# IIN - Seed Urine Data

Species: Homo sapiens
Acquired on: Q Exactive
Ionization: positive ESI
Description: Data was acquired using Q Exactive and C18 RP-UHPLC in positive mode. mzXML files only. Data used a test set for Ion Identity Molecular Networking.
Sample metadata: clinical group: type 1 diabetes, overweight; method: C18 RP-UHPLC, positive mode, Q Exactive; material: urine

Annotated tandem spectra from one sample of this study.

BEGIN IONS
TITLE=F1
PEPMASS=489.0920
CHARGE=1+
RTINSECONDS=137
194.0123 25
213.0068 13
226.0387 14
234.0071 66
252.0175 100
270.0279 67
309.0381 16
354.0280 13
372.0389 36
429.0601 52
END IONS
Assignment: No confident match or formula.

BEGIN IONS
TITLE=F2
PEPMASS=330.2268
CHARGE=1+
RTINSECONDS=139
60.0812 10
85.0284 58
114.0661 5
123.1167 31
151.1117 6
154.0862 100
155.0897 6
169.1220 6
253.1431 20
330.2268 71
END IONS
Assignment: Lipid: CAR 10:1;O (C17H31NO5, [M+H]+).
Fragment ions: 60.0812 = C3H10N+ | 85.0284 = C4H5O2+ | 123.1167 = C9H15+ | 151.1117 = C10H15O+ | 154.0862 = C8H12NO2+ | 169.1220 = C10H17O2+ | 253.1431 = C14H21O4+ loss of C3H11NO | 330.2268 = C17H32NO5+ precursor

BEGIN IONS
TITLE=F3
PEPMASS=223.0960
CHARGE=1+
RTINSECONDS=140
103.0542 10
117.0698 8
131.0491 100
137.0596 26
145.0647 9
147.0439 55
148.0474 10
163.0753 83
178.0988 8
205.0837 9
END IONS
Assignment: The ion is C12H15O4+. (p = 1.00).
Fragment ions: 103.0542 = C8H7+ | 117.0698 = C9H9+ | 131.0491 = C9H7O+ loss of C3H8O3 | 137.0596 = C8H9O2+ loss of C4H6O2 | 145.0647 = C10H9O+ loss of C2H6O3 | 147.0439 = C9H7O2+ loss of C3H8O2 | 163.0753 = C10H11O2+ loss of C2H4O2

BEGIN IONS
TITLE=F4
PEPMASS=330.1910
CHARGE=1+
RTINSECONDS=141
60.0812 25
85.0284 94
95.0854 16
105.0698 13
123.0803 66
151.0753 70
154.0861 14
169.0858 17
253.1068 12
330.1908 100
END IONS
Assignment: Lipid: CAR 9:2;O2 (C16H27NO6, [M+H]+). Only the carbons, unsaturation and extra oxygens of the chain are known.
Fragment ions: 60.0812 = C3H10N+ | 85.0284 = C4H5O2+ | 95.0854 = C7H11+ | 105.0698 = C8H9+ | 123.0803 = C8H11O+ | 151.0753 = C9H11O2+ | 154.0861 = C8H12NO2+ | 169.0858 = C9H13O3+ | 253.1068 = C13H17O5+ loss of C3H11NO | 330.1908 = C16H28NO6+ precursor

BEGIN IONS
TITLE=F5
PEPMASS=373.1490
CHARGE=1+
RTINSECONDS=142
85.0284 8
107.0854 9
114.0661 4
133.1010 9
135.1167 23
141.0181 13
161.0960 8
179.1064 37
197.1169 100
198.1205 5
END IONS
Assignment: Likely formula C17H24O9 ([M+H]+, ion C17H25O9+). (p = 0.99).
Chance of each structure for C17H24O9 [M+H]+: CC1(C)CC(OC2OC(C(=O)O)C(O)C(O)C2O)CC2(C)OC(=O)C=C12 (in silico) 0.18 | something else 0.82
Fragment ions: 85.0284 = C4H5O2+ | 107.0854 = C8H11+ | 133.1010 = C10H13+ | 135.1167 = C10H15+ | 141.0181 = C6H5O4+ | 161.0960 = C11H13O+ | 179.1064 = C11H15O2+ | 197.1169 = C11H17O3+

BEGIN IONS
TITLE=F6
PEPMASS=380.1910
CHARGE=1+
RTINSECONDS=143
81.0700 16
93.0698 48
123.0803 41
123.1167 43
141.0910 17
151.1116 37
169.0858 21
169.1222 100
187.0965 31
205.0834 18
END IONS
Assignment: Likely formula C16H26O9 ([M+NH4]+, ion C16H30NO9+). (p = 0.96).
Fragment ions: 81.0700 = C6H9+ | 93.0698 = C7H9+ | 123.0803 = C8H11O+ | 123.1167 = C9H15+ | 141.0910 = C8H13O2+ | 151.1116 = C10H15O+ | 169.0858 = C9H13O3+ | 169.1222 = C10H17O2+ | 187.0965 = C9H15O4+

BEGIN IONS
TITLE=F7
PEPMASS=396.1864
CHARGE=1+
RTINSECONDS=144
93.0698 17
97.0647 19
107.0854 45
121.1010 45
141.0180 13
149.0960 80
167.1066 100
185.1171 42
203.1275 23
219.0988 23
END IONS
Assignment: Likely formula C16H26O10 ([M+NH4]+, ion C16H30NO10+). (p = 0.99).
Fragment ions: 93.0698 = C7H9+ | 97.0647 = C6H9O+ | 107.0854 = C8H11+ | 121.1010 = C9H13+ | 141.0180 = C6H5O4+ | 149.0960 = C10H13O+ | 167.1066 = C10H15O2+ | 185.1171 = C10H17O3+ | 203.1275 = C10H19O4+

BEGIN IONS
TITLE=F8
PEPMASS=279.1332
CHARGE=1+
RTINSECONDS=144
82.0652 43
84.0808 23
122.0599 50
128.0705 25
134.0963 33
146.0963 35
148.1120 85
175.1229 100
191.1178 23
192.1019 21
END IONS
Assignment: Tentative composition C14H19N2O4+. (p = 0.52).
Fragment ions: 82.0652 = C5H8N+ | 84.0808 = C5H10N+ | 122.0599 = C7H8NO+ | 128.0705 = C6H10NO2+ | 134.0963 = C9H12N+ | 146.0963 = C10H12N+ | 148.1120 = C10H14N+ | 175.1229 = C11H15N2+ | 191.1178 = C11H15N2O+ loss of C3H4O3 | 192.1019 = C11H14NO2+ loss of C3H5NO2

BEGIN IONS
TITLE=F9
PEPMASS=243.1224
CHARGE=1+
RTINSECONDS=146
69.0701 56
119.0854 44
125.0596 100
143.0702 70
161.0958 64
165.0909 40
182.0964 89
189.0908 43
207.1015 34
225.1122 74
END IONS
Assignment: The ion is C12H19O5+. (p = 1.00).
Fragment ions: 69.0701 = C5H9+ | 119.0854 = C9H11+ | 125.0596 = C7H9O2+ | 143.0702 = C7H11O3+ | 161.0958 = C11H13O+ loss of CH6O4 | 165.0909 = C10H13O2+ loss of C2H6O3 | 189.0908 = C12H13O2+ loss of 3 H2O | 207.1015 = C12H15O3+ loss of 2 H2O | 225.1122 = C12H17O4+ loss of H2O

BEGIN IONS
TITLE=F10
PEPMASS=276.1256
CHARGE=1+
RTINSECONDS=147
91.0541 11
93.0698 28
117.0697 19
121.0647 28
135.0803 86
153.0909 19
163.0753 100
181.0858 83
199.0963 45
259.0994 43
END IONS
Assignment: The ion is C12H22NO4S+. (p = 0.99).
Fragment ions: 91.0541 = C7H7+ | 93.0698 = C7H9+ | 117.0697 = C9H9+ | 121.0647 = C8H9O+ | 135.0803 = C9H11O+ | 153.0909 = C9H13O2+ | 163.0753 = C10H11O2+ | 181.0858 = C10H13O3+ loss of C2H9NOS | 199.0963 = C10H15O4+ loss of C2H7NS | 259.0994 = C12H19O4S+ loss of NH3

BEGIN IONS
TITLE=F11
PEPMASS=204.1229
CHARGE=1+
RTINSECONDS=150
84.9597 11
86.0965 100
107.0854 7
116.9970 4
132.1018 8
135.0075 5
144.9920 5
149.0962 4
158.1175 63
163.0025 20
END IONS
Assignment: The ion is C9H18NO4+. Likely class: Carboxylic acids and derivatives. (p = 1.00).
Fragment ions: 86.0965 = C5H12N+ | 107.0854 = C8H11+ loss of CH7NO4 | 132.1018 = C6H14NO2+ loss of C3H4O2 | 158.1175 = C8H16NO2+ loss of CH2O2

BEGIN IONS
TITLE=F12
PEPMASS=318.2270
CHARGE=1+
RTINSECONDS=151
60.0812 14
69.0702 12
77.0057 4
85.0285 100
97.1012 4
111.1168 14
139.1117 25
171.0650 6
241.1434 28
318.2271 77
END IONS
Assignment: Lipid: CAR 9:0;O (C16H31NO5, [M+H]+). Only the carbons, unsaturation and extra oxygens of the chain are known.
Fragment ions: 60.0812 = C3H10N+ | 69.0702 = C5H9+ | 85.0285 = C4H5O2+ | 97.1012 = C7H13+ | 111.1168 = C8H15+ | 139.1117 = C9H15O+ | 171.0650 = C8H11O4+ | 241.1434 = C13H21O4+ loss of C3H11NO | 318.2271 = C16H32NO5+ precursor

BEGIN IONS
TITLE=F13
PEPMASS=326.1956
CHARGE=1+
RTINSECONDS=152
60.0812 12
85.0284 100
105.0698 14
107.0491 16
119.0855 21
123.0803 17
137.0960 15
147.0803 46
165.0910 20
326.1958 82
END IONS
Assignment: acylcarnitine; CAR 10:3;O; C17H27NO5; [M+H]+. Only the carbons, unsaturation and extra oxygens of the chain are known.
Fragment ions: 60.0812 = C3H10N+ | 85.0284 = C4H5O2+ | 105.0698 = C8H9+ | 107.0491 = C7H7O+ | 119.0855 = C9H11+ | 123.0803 = C8H11O+ | 137.0960 = C9H13O+ | 147.0803 = C10H11O+ | 165.0910 = C10H13O2+ | 326.1958 = C17H28NO5+ precursor

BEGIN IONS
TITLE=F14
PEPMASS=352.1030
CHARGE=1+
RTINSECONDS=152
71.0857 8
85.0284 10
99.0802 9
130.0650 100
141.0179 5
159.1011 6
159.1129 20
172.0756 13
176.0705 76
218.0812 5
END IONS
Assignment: Likely formula C16H17NO8 ([M+H]+, ion C16H18NO8+). (p = 0.98).
Chance of each structure for C16H17NO8 [M+H]+: O=C(O)Cc1cn(C2OC(C(=O)O)C(O)C(O)C2O)c2ccccc12 (in silico) 0.19 | Indolylacetylglucuronide, O=C(Cc1c[nH]c2ccccc12)OC1OC(C(=O)O)C(O)C(O)C1O 0.04 | something else 0.77
Fragment ions: 71.0857 = C5H11+ | 85.0284 = C4H5O2+ | 99.0802 = C6H11O+ | 130.0650 = C9H8N+ | 141.0179 = C6H5O4+ | 172.0756 = C11H10NO+ | 176.0705 = C10H10NO2+ | 218.0812 = C12H12NO3+

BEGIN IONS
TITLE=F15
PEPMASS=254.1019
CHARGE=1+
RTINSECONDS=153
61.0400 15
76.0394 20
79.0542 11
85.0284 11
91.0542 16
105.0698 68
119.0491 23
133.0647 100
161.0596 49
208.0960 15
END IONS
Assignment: Likely formula C12H15NO5 ([M+H]+, ion C12H16NO5+). (p = 0.80).
Fragment ions: 76.0394 = C2H6NO2+ | 79.0542 = C6H7+ | 85.0284 = C4H5O2+ | 91.0542 = C7H7+ | 105.0698 = C8H9+ | 119.0491 = C8H7O+ | 133.0647 = C9H9O+ | 161.0596 = C10H9O2+ loss of C2H7NO3 | 208.0960 = C11H14NO3+ loss of CH2O2

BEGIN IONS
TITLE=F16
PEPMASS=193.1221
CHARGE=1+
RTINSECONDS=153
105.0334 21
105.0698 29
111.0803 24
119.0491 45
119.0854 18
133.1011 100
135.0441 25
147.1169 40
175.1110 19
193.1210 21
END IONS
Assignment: The ion is C12H17O2+. (p = 1.00).
Fragment ions: 105.0334 = C7H5O+ loss of C5H12O | 105.0698 = C8H9+ loss of C4H8O2 | 111.0803 = C7H11O+ loss of C5H6O | 119.0491 = C8H7O+ loss of C4H10O | 119.0854 = C9H11+ loss of C3H6O2 | 133.1011 = C10H13+ loss of C2H4O2 | 135.0441 = C8H7O2+ loss of C4H10 | 147.1169 = C11H15+ loss of CH2O2 | 175.1110 = C12H15O+ loss of H2O | 193.1210 = C12H17O2+ precursor

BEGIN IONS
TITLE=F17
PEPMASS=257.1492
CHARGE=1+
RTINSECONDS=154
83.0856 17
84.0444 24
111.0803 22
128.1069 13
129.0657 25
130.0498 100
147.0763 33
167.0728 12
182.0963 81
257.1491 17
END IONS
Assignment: The ion is C12H21N2O4+. Likely class: Carboxylic acids and derivatives. (p = 0.99).
Chance of each structure for C12H20N2O4 [M+H]+: C=CCCCCC(=O)NC(CCC(N)=O)C(=O)O (in silico) 0.12 | N(2)-[(2E)-3-methylhex-2-enoyl]-glutamine, CCCC(C)=CC(=O)NC(CCC(N)=O)C(=O)O 0.06 | something else 0.82
Fragment ions: 83.0856 = C6H11+ | 84.0444 = C4H6NO+ | 111.0803 = C7H11O+ | 128.1069 = C7H14NO+ | 129.0657 = C5H9N2O2+ | 130.0498 = C5H8NO3+ | 147.0763 = C5H11N2O3+ | 167.0728 = C12H9N+• | 257.1491 = C12H21N2O4+ precursor

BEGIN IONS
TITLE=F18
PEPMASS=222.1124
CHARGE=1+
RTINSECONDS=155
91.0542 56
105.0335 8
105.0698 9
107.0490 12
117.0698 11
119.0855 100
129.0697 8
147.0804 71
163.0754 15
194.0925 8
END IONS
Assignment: The ion is C12H16NO3+. Likely class: Carboxylic acids and derivatives. (p = 1.00).
Fragment ions: 91.0542 = C7H7+ | 105.0335 = C7H5O+ | 105.0698 = C8H9+ | 107.0490 = C7H7O+ | 117.0698 = C9H9+ | 119.0855 = C9H11+ | 129.0697 = C10H9+ loss of C2H7NO3 | 147.0804 = C10H11O+ loss of C2H5NO2 | 163.0754 = C10H11O2+ loss of C2H5NO

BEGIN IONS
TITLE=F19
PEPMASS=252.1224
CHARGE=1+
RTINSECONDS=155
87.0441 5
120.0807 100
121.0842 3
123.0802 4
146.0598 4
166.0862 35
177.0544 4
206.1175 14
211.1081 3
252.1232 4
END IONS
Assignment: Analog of 3-hydroxypentanoyl phenylalanine (CCC(O)CC(=O)NC(Cc1ccccc1)C(=O)O); mass difference -14.0157, -CH2. 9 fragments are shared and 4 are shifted. Ion C13H18NO4+, neutral C13H17NO4. Probably one CH2 fewer (demethylated form or lower homolog); the site is not known. The link is tentative.
Fragment ions: 87.0441 = C4H7O2+ | 120.0807 = C8H10N+ | 146.0598 = C9H8NO+ | 166.0862 = C9H12NO2+ loss of C4H6O2 | 206.1175 = C12H16NO2+ loss of CH2O2 | 252.1232 = C13H18NO4+ precursor

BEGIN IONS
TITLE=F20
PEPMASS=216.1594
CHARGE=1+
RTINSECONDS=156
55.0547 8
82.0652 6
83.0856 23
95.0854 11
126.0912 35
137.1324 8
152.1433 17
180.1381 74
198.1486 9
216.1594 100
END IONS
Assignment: The ion is C11H22NO3+. (p = 1.00).
Fragment ions: 55.0547 = C4H7+ | 82.0652 = C5H8N+ | 83.0856 = C6H11+ | 95.0854 = C7H11+ | 126.0912 = C7H12NO+ loss of C4H10O2 | 137.1324 = C10H17+ loss of CH5NO3 | 152.1433 = C10H18N+ loss of CH2O2 + H2O | 180.1381 = C11H18NO+ loss of 2 H2O | 198.1486 = C11H20NO2+ loss of H2O | 216.1594 = C11H22NO3+ precursor

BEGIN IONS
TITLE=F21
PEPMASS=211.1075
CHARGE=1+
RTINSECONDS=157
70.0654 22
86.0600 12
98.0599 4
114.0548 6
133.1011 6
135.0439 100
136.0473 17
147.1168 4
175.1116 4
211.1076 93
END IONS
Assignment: Likely formula C10H14N2O3 ([M+H]+, ion C10H15N2O3+). Likely class: Carboxylic acids and derivatives. (p = 0.98).
Chance of each structure for C10H14N2O3 [M+H]+: Cyclic-Pro-hyp, O=C1C2CC(O)CN2C(=O)C2CCCN12 0.35 | something else 0.65
Fragment ions: 70.0654 = C4H8N+ | 86.0600 = C4H8NO+ | 98.0599 = C5H8NO+ | 114.0548 = C5H8NO2+ loss of C5H7NO | 135.0439 = C8H7O2+ loss of C2H8N2O | 211.1076 = C10H15N2O3+ precursor

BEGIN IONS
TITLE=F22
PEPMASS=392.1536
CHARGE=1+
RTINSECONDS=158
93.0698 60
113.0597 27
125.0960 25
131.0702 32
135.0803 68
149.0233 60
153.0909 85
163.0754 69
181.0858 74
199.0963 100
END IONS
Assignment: Likely formula C16H22O10 ([M+NH4]+, ion C16H26NO10+). (p = 0.99).
Fragment ions: 93.0698 = C7H9+ | 113.0597 = C6H9O2+ | 125.0960 = C8H13O+ | 131.0702 = C6H11O3+ | 135.0803 = C9H11O+ | 149.0233 = C8H5O3+ | 153.0909 = C9H13O2+ | 163.0754 = C10H11O2+ | 181.0858 = C10H13O3+ | 199.0963 = C10H15O4+

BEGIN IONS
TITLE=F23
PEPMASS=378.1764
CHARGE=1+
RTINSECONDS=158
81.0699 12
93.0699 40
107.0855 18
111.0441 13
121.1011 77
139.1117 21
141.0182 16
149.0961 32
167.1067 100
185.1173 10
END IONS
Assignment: The ion is C16H28NO9+. (p = 1.00).
Fragment ions: 81.0699 = C6H9+ | 93.0699 = C7H9+ | 107.0855 = C8H11+ | 111.0441 = C6H7O2+ | 121.1011 = C9H13+ | 139.1117 = C9H15O+ | 141.0182 = C6H5O4+ | 149.0961 = C10H13O+ | 167.1067 = C10H15O2+ | 185.1173 = C10H17O3+

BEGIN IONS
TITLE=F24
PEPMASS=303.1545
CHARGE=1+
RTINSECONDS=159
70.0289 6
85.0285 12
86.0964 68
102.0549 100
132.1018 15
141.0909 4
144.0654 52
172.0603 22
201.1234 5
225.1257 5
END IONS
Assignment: Likely formula C13H22N2O6 ([M+H]+, ion C13H23N2O6+). Likely class: Carboxylic acids and derivatives. (p = 0.90).
Fragment ions: 70.0289 = C3H4NO+ | 85.0285 = C4H5O2+ | 86.0964 = C5H12N+ | 102.0549 = C4H8NO2+ | 132.1018 = C6H14NO2+ | 141.0909 = C8H13O2+ | 144.0654 = C6H10NO3+ | 172.0603 = C7H10NO4+ | 201.1234 = C9H17N2O3+

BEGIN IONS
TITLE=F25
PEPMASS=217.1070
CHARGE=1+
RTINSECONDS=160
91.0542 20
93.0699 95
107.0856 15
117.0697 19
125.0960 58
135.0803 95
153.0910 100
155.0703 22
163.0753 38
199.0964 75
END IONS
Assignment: Likely formula C10H16O5 ([M+H]+, ion C10H17O5+). (p = 0.96).
Fragment ions: 91.0542 = C7H7+ | 93.0699 = C7H9+ | 107.0856 = C8H11+ | 117.0697 = C9H9+ | 125.0960 = C8H13O+ loss of C2H4O4 | 135.0803 = C9H11O+ loss of CH6O4 | 153.0910 = C9H13O2+ loss of CH2O2 + H2O | 155.0703 = C8H11O3+ loss of C2H6O2 | 163.0753 = C10H11O2+ loss of 3 H2O | 199.0964 = C10H15O4+ loss of H2O

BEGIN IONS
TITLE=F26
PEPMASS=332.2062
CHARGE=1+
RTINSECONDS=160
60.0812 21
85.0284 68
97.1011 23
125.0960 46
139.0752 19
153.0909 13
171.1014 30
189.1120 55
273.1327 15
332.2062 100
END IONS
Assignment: acylcarnitine; CAR 9:1;O2; C16H29NO6; [M+H]+.
Fragment ions: 60.0812 = C3H10N+ | 85.0284 = C4H5O2+ | 97.1011 = C7H13+ | 125.0960 = C8H13O+ | 139.0752 = C8H11O2+ | 153.0909 = C9H13O2+ | 171.1014 = C9H15O3+ | 189.1120 = C9H17O4+ | 273.1327 = C13H21O6+ loss of C3H9N | 332.2062 = C16H30NO6+ precursor

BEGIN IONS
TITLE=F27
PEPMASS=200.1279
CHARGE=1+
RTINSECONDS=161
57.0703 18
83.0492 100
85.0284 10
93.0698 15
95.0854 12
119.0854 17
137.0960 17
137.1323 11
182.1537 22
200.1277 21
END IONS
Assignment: The ion is C10H18NO3+. (p = 1.00).
Fragment ions: 57.0703 = C4H9+ | 83.0492 = C5H7O+ | 85.0284 = C4H5O2+ | 93.0698 = C7H9+ | 95.0854 = C7H11+ | 119.0854 = C9H11+ loss of CH7NO3 | 137.0960 = C9H13O+ loss of CH5NO2 | 200.1277 = C10H18NO3+ precursor

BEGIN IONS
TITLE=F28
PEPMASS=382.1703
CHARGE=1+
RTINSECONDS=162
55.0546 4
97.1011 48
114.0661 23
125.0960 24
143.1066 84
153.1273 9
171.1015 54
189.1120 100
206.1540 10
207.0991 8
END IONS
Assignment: Likely formula C15H24O10 ([M+NH4]+, ion C15H28NO10+). (p = 0.97).
Fragment ions: 55.0546 = C4H7+ | 97.1011 = C7H13+ | 125.0960 = C8H13O+ | 143.1066 = C8H15O2+ | 153.1273 = C10H17O+ | 171.1015 = C9H15O3+ | 189.1120 = C9H17O4+ | 206.1540 = C13H20NO+

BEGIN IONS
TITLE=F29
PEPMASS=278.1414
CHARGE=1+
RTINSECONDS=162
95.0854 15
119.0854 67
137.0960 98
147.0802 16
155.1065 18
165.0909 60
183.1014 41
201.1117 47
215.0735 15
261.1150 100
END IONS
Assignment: The ion is C12H24NO4S+. (p = 0.99).
Fragment ions: 95.0854 = C7H11+ | 119.0854 = C9H11+ | 137.0960 = C9H13O+ | 147.0802 = C10H11O+ | 155.1065 = C9H15O2+ | 165.0909 = C10H13O2+ | 183.1014 = C10H15O3+ loss of C2H9NOS | 201.1117 = C10H17O4+ loss of C2H7NS | 215.0735 = C10H15O3S+ loss of C2H9NO | 261.1150 = C12H21O4S+ loss of NH3

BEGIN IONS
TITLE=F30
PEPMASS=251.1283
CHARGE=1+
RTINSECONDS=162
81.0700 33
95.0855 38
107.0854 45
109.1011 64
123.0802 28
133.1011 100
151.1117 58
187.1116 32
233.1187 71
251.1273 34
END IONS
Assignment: The ion is C14H19O4+. (p = 1.00).
Fragment ions: 81.0700 = C6H9+ | 95.0855 = C7H11+ | 107.0854 = C8H11+ | 109.1011 = C8H13+ | 123.0802 = C8H11O+ | 133.1011 = C10H13+ | 151.1117 = C10H15O+ | 187.1116 = C13H15O+ loss of CH2O2 + H2O | 251.1273 = C14H19O4+ precursor

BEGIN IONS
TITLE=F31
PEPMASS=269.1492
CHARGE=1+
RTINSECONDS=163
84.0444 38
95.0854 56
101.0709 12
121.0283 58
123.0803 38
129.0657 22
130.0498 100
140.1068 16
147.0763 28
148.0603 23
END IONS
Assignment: Likely formula C13H20N2O4 ([M+H]+, ion C13H21N2O4+). Likely class: Carboxylic acids and derivatives. (p = 0.89).
Fragment ions: 84.0444 = C4H6NO+ | 95.0854 = C7H11+ | 101.0709 = C4H9N2O+ | 121.0283 = C7H5O2+ | 123.0803 = C8H11O+ | 129.0657 = C5H9N2O2+ | 130.0498 = C5H8NO3+ | 140.1068 = C8H14NO+ | 147.0763 = C5H11N2O3+ | 148.0603 = C5H10NO4+

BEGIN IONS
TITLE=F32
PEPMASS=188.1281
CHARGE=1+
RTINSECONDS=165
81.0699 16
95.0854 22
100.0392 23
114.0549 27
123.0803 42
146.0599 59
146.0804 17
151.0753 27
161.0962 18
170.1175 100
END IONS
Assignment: Likely formula C9H17NO3 ([M+H]+, ion C9H18NO3+). (p = 0.93).
Fragment ions: 81.0699 = C6H9+ | 95.0854 = C7H11+ loss of C2H7NO3 | 100.0392 = C4H6NO2+ loss of C5H12O | 114.0549 = C5H8NO2+ loss of C4H10O | 123.0803 = C8H11O+ loss of CH7NO2 | 146.0804 = C6H12NO3+ loss of C3H6 | 170.1175 = C9H16NO2+ loss of H2O

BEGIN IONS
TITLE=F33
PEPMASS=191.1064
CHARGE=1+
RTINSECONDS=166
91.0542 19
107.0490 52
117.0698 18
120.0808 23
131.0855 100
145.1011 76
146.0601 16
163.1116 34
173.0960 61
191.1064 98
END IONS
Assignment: Formula only (level 4): ion C12H15O2+; adduct uncertain.
Fragment ions: 91.0542 = C7H7+ | 107.0490 = C7H7O+ loss of C5H8O | 117.0698 = C9H9+ loss of C3H6O2 | 131.0855 = C10H11+ loss of C2H4O2 | 145.1011 = C11H13+ loss of CH2O2 | 163.1116 = C11H15O+ loss of CO | 173.0960 = C12H13O+ loss of H2O | 191.1064 = C12H15O2+ precursor

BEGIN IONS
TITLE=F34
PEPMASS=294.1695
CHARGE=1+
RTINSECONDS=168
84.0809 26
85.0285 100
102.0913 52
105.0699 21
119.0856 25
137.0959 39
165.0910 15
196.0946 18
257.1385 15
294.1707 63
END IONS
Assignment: Tentative composition C16H24NO4+. (p = 0.78).
Fragment ions: 84.0809 = C5H10N+ | 85.0285 = C4H5O2+ | 102.0913 = C5H12NO+ | 105.0699 = C8H9+ | 119.0856 = C9H11+ | 137.0959 = C9H13O+ | 165.0910 = C10H13O2+ | 294.1707 = C16H24NO4+ precursor

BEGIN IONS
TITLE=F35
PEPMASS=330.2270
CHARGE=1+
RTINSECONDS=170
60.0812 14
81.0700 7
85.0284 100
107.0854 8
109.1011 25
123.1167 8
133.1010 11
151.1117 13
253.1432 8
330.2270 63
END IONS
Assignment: CAR 10:1;O, C17H31NO5, [M+H]+; acylcarnitine by its class-specific fragments. Only the carbons, unsaturation and extra oxygens of the chain are known.
Fragment ions: 60.0812 = C3H10N+ | 81.0700 = C6H9+ | 85.0284 = C4H5O2+ | 107.0854 = C8H11+ | 109.1011 = C8H13+ | 123.1167 = C9H15+ | 133.1010 = C10H13+ | 151.1117 = C10H15O+ | 253.1432 = C14H21O4+ loss of C3H11NO | 330.2270 = C17H32NO5+ precursor

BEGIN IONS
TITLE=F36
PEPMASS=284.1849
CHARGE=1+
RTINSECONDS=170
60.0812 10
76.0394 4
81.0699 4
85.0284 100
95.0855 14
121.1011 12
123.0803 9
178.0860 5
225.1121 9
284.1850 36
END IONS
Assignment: Lipid: CAR 8:2 (C15H25NO4, [M+H]+).
Fragment ions: 60.0812 = C3H10N+ | 76.0394 = C2H6NO2+ | 81.0699 = C6H9+ | 85.0284 = C4H5O2+ | 95.0855 = C7H11+ | 121.1011 = C9H13+ | 123.0803 = C8H11O+ | 225.1121 = C12H17O4+ loss of C3H9N | 284.1850 = C15H26NO4+ precursor

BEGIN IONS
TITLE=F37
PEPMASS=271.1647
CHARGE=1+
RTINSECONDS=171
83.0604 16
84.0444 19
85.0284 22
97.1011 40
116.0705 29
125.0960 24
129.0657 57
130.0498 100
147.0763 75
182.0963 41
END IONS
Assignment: The ion is C13H23N2O4+. Likely class: Carboxylic acids and derivatives. (p = 1.00).
Fragment ions: 83.0604 = C4H7N2+ | 84.0444 = C4H6NO+ | 85.0284 = C4H5O2+ | 97.1011 = C7H13+ | 116.0705 = C5H10NO2+ | 125.0960 = C8H13O+ | 129.0657 = C5H9N2O2+ | 130.0498 = C5H8NO3+ | 147.0763 = C5H11N2O3+ | 182.0963 = C13H12N+ loss of H11NO4

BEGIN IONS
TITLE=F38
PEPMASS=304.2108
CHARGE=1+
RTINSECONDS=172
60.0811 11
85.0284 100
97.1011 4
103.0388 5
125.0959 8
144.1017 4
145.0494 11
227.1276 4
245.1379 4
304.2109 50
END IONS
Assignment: Level 3: CAR 8:0;O | C15H29NO5 | [M+H]+. Only the carbons, unsaturation and extra oxygens of the chain are known.
Fragment ions: 60.0811 = C3H10N+ | 85.0284 = C4H5O2+ | 97.1011 = C7H13+ | 103.0388 = C4H7O3+ | 125.0959 = C8H13O+ | 145.0494 = C6H9O4+ | 227.1276 = C12H19O4+ loss of C3H11NO | 245.1379 = C12H21O5+ loss of C3H9N | 304.2109 = C15H30NO5+ precursor
